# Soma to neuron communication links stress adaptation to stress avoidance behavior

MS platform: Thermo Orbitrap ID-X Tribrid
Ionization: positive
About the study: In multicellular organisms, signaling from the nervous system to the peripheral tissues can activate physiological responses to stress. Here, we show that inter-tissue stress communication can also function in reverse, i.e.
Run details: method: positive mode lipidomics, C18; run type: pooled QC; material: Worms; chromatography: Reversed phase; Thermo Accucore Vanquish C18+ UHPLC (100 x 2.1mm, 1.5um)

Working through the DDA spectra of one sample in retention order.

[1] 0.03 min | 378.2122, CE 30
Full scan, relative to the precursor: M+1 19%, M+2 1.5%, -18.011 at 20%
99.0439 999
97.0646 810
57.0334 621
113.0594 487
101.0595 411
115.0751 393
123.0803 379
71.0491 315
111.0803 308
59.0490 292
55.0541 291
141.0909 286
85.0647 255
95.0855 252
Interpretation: Ion formula C17H32NO8+; adduct and structure open. Estimated probability 0.91.
Fragment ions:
- 55.0541 C4H7+
- 57.0334 C3H5O+
- 59.0490 C3H7O+
- 71.0491 C4H7O+
- 85.0647 C5H9O+
- 95.0855 C7H11+
- 97.0646 C6H9O+
- 99.0439 C5H7O2+
- 101.0595 C5H9O2+
- 111.0803 C7H11O+
- 113.0594 C6H9O2+
- 115.0751 C6H11O2+
- 123.0803 C8H11O+
- 141.0909 C8H13O2+

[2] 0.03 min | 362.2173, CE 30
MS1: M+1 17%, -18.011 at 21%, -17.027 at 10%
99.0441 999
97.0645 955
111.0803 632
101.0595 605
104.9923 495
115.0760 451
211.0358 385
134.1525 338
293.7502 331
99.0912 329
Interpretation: Ion formula C17H32NO7+; adduct and structure open. Estimated probability 0.97.
Fragment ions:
- 97.0645 C6H9O+
- 99.0441 C5H7O2+
- 101.0595 C5H9O2+
- 111.0803 C7H11O+
- 115.0760 C6H11O2+
Ranked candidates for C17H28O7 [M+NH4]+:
- [6-oxo-6-(2-prop-2-enoyloxyethoxy)hexyl] 6-hydroxyhexanoate, C=CC(=O)OCCOC(=O)CCCCCOC(=O)CCCCCO, p=0.11
- C=CC(=O)OCCCOC(C1COC(C)(C)O1)C1COC(C)(C)O1, p=0.04
- none of these, p=0.85

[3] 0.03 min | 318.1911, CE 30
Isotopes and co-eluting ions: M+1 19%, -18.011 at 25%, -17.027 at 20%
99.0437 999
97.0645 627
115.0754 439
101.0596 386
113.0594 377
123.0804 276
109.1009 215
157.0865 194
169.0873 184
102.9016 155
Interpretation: Ion formula probably C15H28NO6+. Estimated probability 0.87.
Fragment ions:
- 97.0645 C6H9O+
- 99.0437 C5H7O2+
- 101.0596 C5H9O2+
- 109.1009 C8H13+
- 113.0594 C6H9O2+
- 115.0754 C6H11O2+
- 123.0804 C8H11O+
- 157.0865 C8H13O3+

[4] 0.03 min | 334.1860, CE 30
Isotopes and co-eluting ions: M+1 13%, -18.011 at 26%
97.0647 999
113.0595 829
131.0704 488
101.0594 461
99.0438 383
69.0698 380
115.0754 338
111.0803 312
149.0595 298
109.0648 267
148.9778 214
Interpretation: Ion formula C15H28NO7+; adduct and structure open. Estimated probability 0.97.
Fragment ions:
- 69.0698 C5H9+
- 97.0647 C6H9O+
- 99.0438 C5H7O2+
- 101.0594 C5H9O2+
- 109.0648 C7H9O+
- 111.0803 C7H11O+
- 113.0595 C6H9O2+
- 115.0754 C6H11O2+
- 131.0704 C6H11O3+
- 149.0595 C9H9O2+

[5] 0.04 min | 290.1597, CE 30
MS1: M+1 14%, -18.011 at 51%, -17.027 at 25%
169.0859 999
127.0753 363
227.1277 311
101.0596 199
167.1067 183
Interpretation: Likely formula C13H20O6 ([M+NH4]+, ion C13H24NO6+). Estimated probability 0.85.
Fragment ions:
- 101.0596 C5H9O2+
- 127.0753 C7H11O2+
- 167.1067 C10H15O2+
- 169.0859 C9H13O3+
- 227.1277 C12H19O4+ (loss of CH5NO2)

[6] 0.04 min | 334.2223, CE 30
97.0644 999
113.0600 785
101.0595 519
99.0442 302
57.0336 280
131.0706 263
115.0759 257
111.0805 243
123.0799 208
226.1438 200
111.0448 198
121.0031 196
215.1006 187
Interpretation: Ion formula C16H32NO6+; adduct and structure open. Estimated probability 0.95.
Fragment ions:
- 57.0336 C3H5O+
- 97.0644 C6H9O+
- 99.0442 C5H7O2+
- 101.0595 C5H9O2+
- 111.0448 C6H7O2+
- 111.0805 C7H11O+
- 113.0600 C6H9O2+
- 115.0759 C6H11O2+
- 123.0799 C8H11O+
- 131.0706 C6H11O3+

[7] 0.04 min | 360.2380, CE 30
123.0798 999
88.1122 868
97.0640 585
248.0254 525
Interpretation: Ion formula C18H34NO6+; adduct and structure open. Estimated probability 0.90.
Fragment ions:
- 88.1122 C5H14N+
- 97.0640 C6H9O+
- 123.0798 C8H11O+
Ranked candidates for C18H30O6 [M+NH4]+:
- 1,2-bis[(3R)-1,4-dioxaspiro[4.5]decan-3-yl]ethane-1,2-diol, OC(C1COC2(CCCCC2)O1)C(O)C1COC2(CCCCC2)O1, p=0.09
- dibutyl 1,4-dioxaspiro[4.5]decane-2,3-dicarboxylate, CCCCOC(=O)C1OC2(CCCCC2)OC1C(=O)OCCCC, p=0.05
- none of these, p=0.86

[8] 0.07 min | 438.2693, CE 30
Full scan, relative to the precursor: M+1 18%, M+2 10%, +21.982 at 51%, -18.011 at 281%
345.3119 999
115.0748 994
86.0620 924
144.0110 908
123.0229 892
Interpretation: No confident match or formula.

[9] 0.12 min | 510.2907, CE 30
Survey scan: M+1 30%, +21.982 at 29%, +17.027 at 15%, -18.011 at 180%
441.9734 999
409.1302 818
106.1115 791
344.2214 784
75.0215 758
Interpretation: No confident match or formula.

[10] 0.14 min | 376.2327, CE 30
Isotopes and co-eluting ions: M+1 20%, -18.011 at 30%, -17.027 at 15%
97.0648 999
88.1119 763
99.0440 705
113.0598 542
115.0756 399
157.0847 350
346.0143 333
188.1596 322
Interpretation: Ion formula probably C18H34NO7+. Estimated probability 0.67.
Fragment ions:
- 88.1119 C5H14N+
- 97.0648 C6H9O+
- 99.0440 C5H7O2+
- 113.0598 C6H9O2+
- 115.0756 C6H11O2+
- 157.0847 C8H13O3+

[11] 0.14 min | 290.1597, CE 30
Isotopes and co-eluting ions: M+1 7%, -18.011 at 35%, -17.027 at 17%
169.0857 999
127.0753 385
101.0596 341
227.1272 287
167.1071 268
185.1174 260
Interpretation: Likely formula C13H20O6 ([M+NH4]+, ion C13H24NO6+). Estimated probability 0.85.
Fragment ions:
- 101.0596 C5H9O2+
- 127.0753 C7H11O2+
- 167.1071 C10H15O2+
- 169.0857 C9H13O3+
- 185.1174 C10H17O3+
- 227.1272 C12H19O4+ (loss of CH5NO2)

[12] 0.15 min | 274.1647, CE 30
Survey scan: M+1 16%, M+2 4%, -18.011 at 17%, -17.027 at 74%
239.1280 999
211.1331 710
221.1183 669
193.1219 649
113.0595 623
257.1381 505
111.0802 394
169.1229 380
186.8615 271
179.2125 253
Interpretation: Likely formula C13H20O5 ([M+NH4]+, ion C13H24NO5+). Estimated probability 0.94.
Fragment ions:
- 111.0802 C7H11O+
- 113.0595 C6H9O2+
- 169.1229 C10H17O2+
- 193.1219 C12H17O2+ (loss of CH7NO3)
- 211.1331 C12H19O3+ (loss of CH5NO2)
- 239.1280 C13H19O4+ (loss of H2O + NH3)
- 257.1381 C13H21O5+ (loss of NH3)
Ranked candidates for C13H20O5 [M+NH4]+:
- CC1CC(C)(C2OC(=O)C(C)C(O)C2C)OC1=O, p=0.19
- CC(=O)C1(C)CC2(O)CC(C)(C(C)=O)OC2(C)O1, p=0.08
- none of these, p=0.73

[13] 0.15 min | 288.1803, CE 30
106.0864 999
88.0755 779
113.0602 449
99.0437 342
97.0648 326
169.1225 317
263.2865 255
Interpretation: Ion formula C14H26NO5+; adduct and structure open. Estimated probability 0.97.
Fragment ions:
- 88.0755 C4H10NO+
- 97.0648 C6H9O+
- 99.0437 C5H7O2+
- 106.0864 C4H12NO2+
- 113.0602 C6H9O2+
- 169.1225 C10H17O2+

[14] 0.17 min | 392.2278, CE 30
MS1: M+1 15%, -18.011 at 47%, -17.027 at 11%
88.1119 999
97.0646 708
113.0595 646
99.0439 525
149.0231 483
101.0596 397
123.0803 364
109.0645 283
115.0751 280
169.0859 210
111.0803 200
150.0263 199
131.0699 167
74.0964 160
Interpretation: Ion formula probably C18H34NO8+. Estimated probability 0.57.
Fragment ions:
- 74.0964 C4H12N+
- 88.1119 C5H14N+
- 97.0646 C6H9O+
- 99.0439 C5H7O2+
- 101.0596 C5H9O2+
- 109.0645 C7H9O+
- 111.0803 C7H11O+
- 113.0595 C6H9O2+
- 115.0751 C6H11O2+
- 123.0803 C8H11O+
- 131.0699 C6H11O3+
- 149.0231 C8H5O3+
- 169.0859 C9H13O3+

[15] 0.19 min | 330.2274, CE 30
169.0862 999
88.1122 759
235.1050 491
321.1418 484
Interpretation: Ion formula C17H32NO5+; adduct and structure open. Estimated probability 1.00.
Fragment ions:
- 88.1122 C5H14N+
- 169.0862 C9H13O3+

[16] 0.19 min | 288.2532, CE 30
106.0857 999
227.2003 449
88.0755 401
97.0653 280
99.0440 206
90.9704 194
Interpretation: Lauryl diethanolamide, CCCCCCCCCCCC(=O)N(CCO)CCO or a close isomer (C16H33NO3, [M+H]+). Estimated probability 0.96.
Fragment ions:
- 88.0755 C4H10NO+
- 97.0653 C6H9O+
- 99.0440 C5H7O2+
- 106.0857 C4H12NO2+
- 227.2003 C14H27O2+ (loss of C2H7NO)
Ranked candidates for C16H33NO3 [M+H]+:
- Lauryl diethanolamide, CCCCCCCCCCCC(=O)N(CCO)CCO, p=0.15
- none of these, p=0.85

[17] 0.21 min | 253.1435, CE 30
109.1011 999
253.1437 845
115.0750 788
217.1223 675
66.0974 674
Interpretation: Ion formula C14H21O4+; adduct and structure open. Estimated probability 0.93.
Fragment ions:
- 109.1011 C8H13+
- 115.0750 C6H11O2+
- 217.1223 C14H17O2+ (loss of 2 H2O)
- 253.1437 C14H21O4+ (precursor)
Ranked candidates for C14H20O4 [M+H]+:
- [4-(prop-2-enoyloxymethyl)cyclohexyl]methyl prop-2-enoate, C=CC(=O)OCC1CCC(COC(=O)C=C)CC1, p=0.18
- [2-(prop-2-enoyloxymethyl)cyclohexyl]methyl prop-2-enoate, C=CC(=O)OCC1CCCCC1COC(=O)C=C, p=0.06
- none of these, p=0.76

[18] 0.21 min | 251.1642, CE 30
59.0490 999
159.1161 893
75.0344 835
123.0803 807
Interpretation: Ion formula C15H23O3+; adduct and structure open. Estimated probability 0.98.
Fragment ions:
- 59.0490 C3H7O+
- 123.0803 C8H11O+
- 159.1161 C12H15+ (loss of C3H8O3)
Ranked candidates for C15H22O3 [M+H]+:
- Dihydroparthenolide, CC1=CCCC2(C)OC2C2OC(=O)C(C)C2CC1, p=0.18
- none of these, p=0.82

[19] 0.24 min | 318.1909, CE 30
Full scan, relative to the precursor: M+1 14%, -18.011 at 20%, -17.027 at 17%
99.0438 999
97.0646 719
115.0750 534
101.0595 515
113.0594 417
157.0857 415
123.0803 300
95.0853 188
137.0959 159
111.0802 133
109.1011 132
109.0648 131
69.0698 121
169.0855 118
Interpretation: Ion formula C15H28NO6+; adduct and structure open. Estimated probability 0.98.
Fragment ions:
- 69.0698 C5H9+
- 95.0853 C7H11+
- 97.0646 C6H9O+
- 99.0438 C5H7O2+
- 101.0595 C5H9O2+
- 109.0648 C7H9O+
- 109.1011 C8H13+
- 111.0802 C7H11O+
- 113.0594 C6H9O2+
- 115.0750 C6H11O2+
- 123.0803 C8H11O+
- 137.0959 C9H13O+
- 157.0857 C8H13O3+
- 169.0855 C9H13O3+

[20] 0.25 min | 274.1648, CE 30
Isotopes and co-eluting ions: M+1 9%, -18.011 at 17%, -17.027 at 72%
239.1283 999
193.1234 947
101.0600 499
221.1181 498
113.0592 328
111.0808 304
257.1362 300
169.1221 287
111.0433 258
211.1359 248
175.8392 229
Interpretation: Likely formula C13H20O5 ([M+NH4]+, ion C13H24NO5+). Estimated probability 0.96.
Fragment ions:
- 101.0600 C5H9O2+
- 111.0433 C6H7O2+
- 111.0808 C7H11O+
- 113.0592 C6H9O2+
- 169.1221 C10H17O2+
- 239.1283 C13H19O4+ (loss of H2O + NH3)
Ranked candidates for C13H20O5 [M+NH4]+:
- CC1CC(C)(C2OC(=O)C(C)C(O)C2C)OC1=O, p=0.20
- CC(=O)C1(C)CC2(O)CC(C)(C(C)=O)OC2(C)O1, p=0.08
- none of these, p=0.72

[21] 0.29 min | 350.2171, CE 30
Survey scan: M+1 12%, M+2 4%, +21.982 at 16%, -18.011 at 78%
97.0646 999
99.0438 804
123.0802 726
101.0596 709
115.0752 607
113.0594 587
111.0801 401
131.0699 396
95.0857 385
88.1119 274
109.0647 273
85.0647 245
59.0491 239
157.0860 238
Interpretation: Ion formula C16H32NO7+; adduct and structure open. Estimated probability 1.00.
Fragment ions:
- 59.0491 C3H7O+
- 85.0647 C5H9O+
- 95.0857 C7H11+
- 97.0646 C6H9O+
- 99.0438 C5H7O2+
- 101.0596 C5H9O2+
- 109.0647 C7H9O+
- 111.0801 C7H11O+
- 113.0594 C6H9O2+
- 115.0752 C6H11O2+
- 123.0802 C8H11O+
- 131.0699 C6H11O3+
- 157.0860 C8H13O3+

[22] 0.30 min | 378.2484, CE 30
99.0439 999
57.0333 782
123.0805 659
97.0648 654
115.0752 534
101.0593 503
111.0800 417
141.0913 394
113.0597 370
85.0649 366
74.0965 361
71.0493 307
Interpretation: Ion formula C18H36NO7+; adduct and structure open. Estimated probability 0.90.
Fragment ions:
- 57.0333 C3H5O+
- 71.0493 C4H7O+
- 85.0649 C5H9O+
- 97.0648 C6H9O+
- 99.0439 C5H7O2+
- 101.0593 C5H9O2+
- 111.0800 C7H11O+
- 113.0597 C6H9O2+
- 115.0752 C6H11O2+
- 123.0805 C8H11O+
- 141.0913 C8H13O2+

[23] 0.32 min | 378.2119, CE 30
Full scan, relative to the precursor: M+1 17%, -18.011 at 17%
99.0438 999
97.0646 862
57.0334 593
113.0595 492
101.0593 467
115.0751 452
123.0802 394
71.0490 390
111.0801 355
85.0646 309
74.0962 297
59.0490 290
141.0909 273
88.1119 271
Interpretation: Ion formula C17H32NO8+; adduct and structure open. Estimated probability 0.91.
Fragment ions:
- 57.0334 C3H5O+
- 59.0490 C3H7O+
- 71.0490 C4H7O+
- 85.0646 C5H9O+
- 97.0646 C6H9O+
- 99.0438 C5H7O2+
- 101.0593 C5H9O2+
- 111.0801 C7H11O+
- 113.0595 C6H9O2+
- 115.0751 C6H11O2+
- 123.0802 C8H11O+
- 141.0909 C8H13O2+

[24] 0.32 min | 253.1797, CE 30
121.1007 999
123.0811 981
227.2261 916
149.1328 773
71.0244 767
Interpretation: Ion formula C15H25O3+; adduct and structure open. Estimated probability 0.97.
Fragment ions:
- 121.1007 C9H13+
- 123.0811 C8H11O+
- 149.1328 C11H17+
Ranked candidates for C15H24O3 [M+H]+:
- Thomimarine A, CC1=CC(=O)CC2(C)CCC(C(C)(O)CO)CC12, p=0.09
- C=C(C)C(=O)OCCC1(O)CC2CCCC(C2)C1, p=0.03
- none of these, p=0.88

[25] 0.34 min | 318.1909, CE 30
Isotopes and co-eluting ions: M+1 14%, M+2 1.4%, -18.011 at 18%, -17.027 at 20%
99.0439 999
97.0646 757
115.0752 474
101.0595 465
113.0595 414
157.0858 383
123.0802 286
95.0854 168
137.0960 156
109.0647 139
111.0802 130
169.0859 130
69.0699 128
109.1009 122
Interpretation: Ion formula C15H28NO6+; adduct and structure open. Estimated probability 0.94.
Fragment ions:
- 69.0699 C5H9+
- 95.0854 C7H11+
- 97.0646 C6H9O+
- 99.0439 C5H7O2+
- 101.0595 C5H9O2+
- 109.0647 C7H9O+
- 109.1009 C8H13+
- 111.0802 C7H11O+
- 113.0595 C6H9O2+
- 115.0752 C6H11O2+
- 123.0802 C8H11O+
- 137.0960 C9H13O+
- 157.0858 C8H13O3+
- 169.0859 C9H13O3+

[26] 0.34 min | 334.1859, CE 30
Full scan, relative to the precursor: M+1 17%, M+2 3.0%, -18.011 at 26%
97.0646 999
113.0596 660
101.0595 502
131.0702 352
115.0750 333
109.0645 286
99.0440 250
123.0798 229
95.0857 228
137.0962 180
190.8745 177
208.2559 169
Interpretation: Ion formula C15H28NO7+; adduct and structure open. Estimated probability 0.97.
Fragment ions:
- 95.0857 C7H11+
- 97.0646 C6H9O+
- 99.0440 C5H7O2+
- 101.0595 C5H9O2+
- 109.0645 C7H9O+
- 113.0596 C6H9O2+
- 115.0750 C6H11O2+
- 123.0798 C8H11O+
- 131.0702 C6H11O3+
- 137.0962 C9H13O+

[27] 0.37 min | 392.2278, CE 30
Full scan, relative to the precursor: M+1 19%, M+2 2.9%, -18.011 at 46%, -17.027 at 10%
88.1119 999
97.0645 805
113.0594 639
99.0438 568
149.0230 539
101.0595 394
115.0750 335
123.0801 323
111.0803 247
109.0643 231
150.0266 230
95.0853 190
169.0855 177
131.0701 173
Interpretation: Ion formula probably C18H34NO8+. Estimated probability 0.59.
Fragment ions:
- 88.1119 C5H14N+
- 95.0853 C7H11+
- 97.0645 C6H9O+
- 99.0438 C5H7O2+
- 101.0595 C5H9O2+
- 109.0643 C7H9O+
- 111.0803 C7H11O+
- 113.0594 C6H9O2+
- 115.0750 C6H11O2+
- 123.0801 C8H11O+
- 131.0701 C6H11O3+
- 149.0230 C8H5O3+
- 169.0855 C9H13O3+

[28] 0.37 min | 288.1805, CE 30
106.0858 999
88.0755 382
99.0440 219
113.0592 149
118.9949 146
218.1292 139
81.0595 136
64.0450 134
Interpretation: Ion formula C14H26NO5+; adduct and structure open. Estimated probability 0.97.
Fragment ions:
- 88.0755 C4H10NO+
- 99.0440 C5H7O2+
- 106.0858 C4H12NO2+
- 113.0592 C6H9O2+
- 218.1292 C14H18O2+•

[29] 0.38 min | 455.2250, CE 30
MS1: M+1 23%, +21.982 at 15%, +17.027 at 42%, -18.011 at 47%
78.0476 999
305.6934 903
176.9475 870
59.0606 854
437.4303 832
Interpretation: No confident match or formula.

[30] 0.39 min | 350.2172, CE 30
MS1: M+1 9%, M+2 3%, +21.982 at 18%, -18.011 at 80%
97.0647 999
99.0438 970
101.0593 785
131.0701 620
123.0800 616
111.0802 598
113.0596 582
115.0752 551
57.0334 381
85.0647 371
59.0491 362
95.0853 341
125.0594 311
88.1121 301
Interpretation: Ion formula C16H32NO7+; adduct and structure open. Estimated probability 1.00.
Fragment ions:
- 57.0334 C3H5O+
- 59.0491 C3H7O+
- 85.0647 C5H9O+
- 95.0853 C7H11+
- 97.0647 C6H9O+
- 99.0438 C5H7O2+
- 101.0593 C5H9O2+
- 111.0802 C7H11O+
- 113.0596 C6H9O2+
- 115.0752 C6H11O2+
- 123.0800 C8H11O+
- 125.0594 C7H9O2+
- 131.0701 C6H11O3+

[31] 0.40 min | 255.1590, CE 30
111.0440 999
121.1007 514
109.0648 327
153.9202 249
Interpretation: Ion formula C14H23O4+; adduct and structure open. Estimated probability 0.96.
Fragment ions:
- 109.0648 C7H9O+
- 111.0440 C6H7O2+
- 121.1007 C9H13+

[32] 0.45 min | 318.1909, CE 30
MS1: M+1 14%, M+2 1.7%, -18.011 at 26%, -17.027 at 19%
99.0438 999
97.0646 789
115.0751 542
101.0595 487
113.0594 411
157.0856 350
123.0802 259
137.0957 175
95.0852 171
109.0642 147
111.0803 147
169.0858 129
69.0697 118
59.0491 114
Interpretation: Ion formula C15H28NO6+; adduct and structure open. Estimated probability 0.98.
Fragment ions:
- 59.0491 C3H7O+
- 69.0697 C5H9+
- 95.0852 C7H11+
- 97.0646 C6H9O+
- 99.0438 C5H7O2+
- 101.0595 C5H9O2+
- 109.0642 C7H9O+
- 111.0803 C7H11O+
- 113.0594 C6H9O2+
- 115.0751 C6H11O2+
- 123.0802 C8H11O+
- 137.0957 C9H13O+
- 157.0856 C8H13O3+
- 169.0858 C9H13O3+

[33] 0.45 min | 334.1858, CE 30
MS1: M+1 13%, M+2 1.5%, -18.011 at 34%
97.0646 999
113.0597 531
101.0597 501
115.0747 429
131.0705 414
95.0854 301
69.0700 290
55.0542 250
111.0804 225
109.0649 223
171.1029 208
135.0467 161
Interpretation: Ion formula C15H28NO7+; adduct and structure open. Estimated probability 0.97.
Fragment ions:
- 55.0542 C4H7+
- 69.0700 C5H9+
- 95.0854 C7H11+
- 97.0646 C6H9O+
- 101.0597 C5H9O2+
- 109.0649 C7H9O+
- 111.0804 C7H11O+
- 113.0597 C6H9O2+
- 115.0747 C6H11O2+
- 131.0705 C6H11O3+
